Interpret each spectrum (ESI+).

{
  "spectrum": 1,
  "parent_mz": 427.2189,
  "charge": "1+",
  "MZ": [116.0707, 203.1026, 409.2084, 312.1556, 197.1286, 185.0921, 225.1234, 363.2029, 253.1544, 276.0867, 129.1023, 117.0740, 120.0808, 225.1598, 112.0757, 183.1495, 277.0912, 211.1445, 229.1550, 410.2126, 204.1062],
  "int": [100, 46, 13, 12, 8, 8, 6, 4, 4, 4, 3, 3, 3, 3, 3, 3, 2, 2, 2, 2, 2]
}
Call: Likely formula C19H30N4O7 ([M+H]+, ion C19H31N4O7+). Class: Polypeptides. Observed at 2.4 min.
Fragment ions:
- 116.0707 = C5H10NO2+
- 185.0921 = C8H13N2O3+
- 197.1286 = C10H17N2O2+
- 203.1026 = C8H15N2O4+
- 225.1234 = C11H17N2O3+
- 312.1556 = C14H22N3O5+
- 363.2029 = C18H27N4O4+
- 409.2084 = C19H29N4O6+
Chance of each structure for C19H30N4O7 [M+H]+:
- 7% CC(C)CC(NC(=O)C1CCC(=O)N1)C(=O)NC(CO)C(=O)N1CCCC1C(=O)O (in silico)
- 7% CCC(C)C(NC(=O)C1CCC(=O)N1)C(=O)NC(CO)C(=O)N1CCCC1C(=O)O (in silico)
- 86% other

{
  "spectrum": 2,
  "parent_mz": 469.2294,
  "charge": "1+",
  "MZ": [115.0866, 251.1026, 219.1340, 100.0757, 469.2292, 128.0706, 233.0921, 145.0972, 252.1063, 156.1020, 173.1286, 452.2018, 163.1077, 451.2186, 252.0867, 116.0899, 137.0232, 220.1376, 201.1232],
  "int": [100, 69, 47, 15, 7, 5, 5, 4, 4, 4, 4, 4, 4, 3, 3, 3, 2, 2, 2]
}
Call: Likely formula C21H32N4O8 ([M+H]+, ion C21H33N4O8+). Class: Carboxylic acids and derivatives. Observed at 2.3 min.
Fragment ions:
- 100.0757 = C5H10NO+
- 115.0866 = C5H11N2O+
- 128.0706 = C6H10NO2+
- 145.0972 = C6H13N2O2+
- 156.1020 = C8H14NO2+
- 219.1340 = C9H19N2O4+
- 233.0921 = C12H13N2O3+
- 251.1026 = C12H15N2O4+
- 469.2292 = C21H33N4O8+ (precursor)

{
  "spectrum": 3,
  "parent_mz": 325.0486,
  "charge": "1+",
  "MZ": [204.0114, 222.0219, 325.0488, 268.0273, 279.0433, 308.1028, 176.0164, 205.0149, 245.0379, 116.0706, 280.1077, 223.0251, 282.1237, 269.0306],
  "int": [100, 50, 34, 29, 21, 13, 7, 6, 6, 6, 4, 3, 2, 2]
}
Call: Likely formula C13H12N2O6S ([M+H]+, ion C13H13N2O6S+). Class: Carboxylic acids and derivatives. Observed at 2.8 min.
Fragment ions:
- 176.0164 = C9H6NOS+
- 204.0114 = C10H6NO2S+
- 222.0219 = C10H8NO3S+
- 245.0379 = C12H9N2O2S+
- 268.0273 = C11H10NO5S+
- 279.0433 = C12H11N2O4S+
- 325.0488 = C13H13N2O6S+ (precursor)

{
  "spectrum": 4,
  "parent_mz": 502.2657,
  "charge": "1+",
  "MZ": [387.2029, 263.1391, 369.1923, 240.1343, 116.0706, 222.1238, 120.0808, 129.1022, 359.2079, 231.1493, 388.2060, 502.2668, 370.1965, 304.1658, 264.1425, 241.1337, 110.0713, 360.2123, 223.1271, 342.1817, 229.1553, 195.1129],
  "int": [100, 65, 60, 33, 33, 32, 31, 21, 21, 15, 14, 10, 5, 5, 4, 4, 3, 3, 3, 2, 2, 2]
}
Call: Likely formula C25H35N5O6 ([M+H]+, ion C25H36N5O6+). Observed at 2.7 min.
Fragment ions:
- 116.0706 = C5H10NO2+
- 120.0808 = C8H10N+
- 129.1022 = C6H13N2O+
- 222.1238 = C11H16N3O2+
- 231.1493 = C14H19N2O+
- 240.1343 = C11H18N3O3+
- 263.1391 = C14H19N2O3+
- 304.1658 = C16H22N3O3+
- 359.2079 = C19H27N4O3+
- 369.1923 = C20H25N4O3+
- 387.2029 = C20H27N4O4+
- 502.2668 = C25H36N5O6+ (precursor)
Chance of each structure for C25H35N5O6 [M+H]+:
- 20% NCCCCC(NC(=O)C1CCC(=O)N1)C(=O)NC(Cc1ccccc1)C(=O)N1CCCC1C(=O)O (in silico)
- 80% other

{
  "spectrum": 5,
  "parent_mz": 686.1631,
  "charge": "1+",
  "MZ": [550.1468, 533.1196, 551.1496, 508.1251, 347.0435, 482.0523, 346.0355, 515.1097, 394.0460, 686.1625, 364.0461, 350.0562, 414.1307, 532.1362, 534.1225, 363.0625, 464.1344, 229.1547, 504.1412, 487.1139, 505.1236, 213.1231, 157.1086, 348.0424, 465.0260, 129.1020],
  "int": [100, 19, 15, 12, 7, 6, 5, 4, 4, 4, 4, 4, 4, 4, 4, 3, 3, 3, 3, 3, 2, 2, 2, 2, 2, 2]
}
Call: Formula only (level 4): ion C20H37N3O21P+; adduct uncertain. Observed at 2.8 min.
Fragment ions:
- 347.0435 = C15H12N2O6P+
- 394.0460 = C9H16NO16+
- 686.1625 = C20H37N3O21P+ (precursor)

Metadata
Species: Streptomyces sp.
MS platform: Q Exactive
Preparation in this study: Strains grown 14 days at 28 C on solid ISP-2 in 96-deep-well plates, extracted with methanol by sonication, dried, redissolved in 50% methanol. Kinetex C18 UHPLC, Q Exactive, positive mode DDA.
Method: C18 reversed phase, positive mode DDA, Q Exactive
Medium: ISP-2 agar
Material: culture extract
Time: 14 days
Extract: methanol
Project: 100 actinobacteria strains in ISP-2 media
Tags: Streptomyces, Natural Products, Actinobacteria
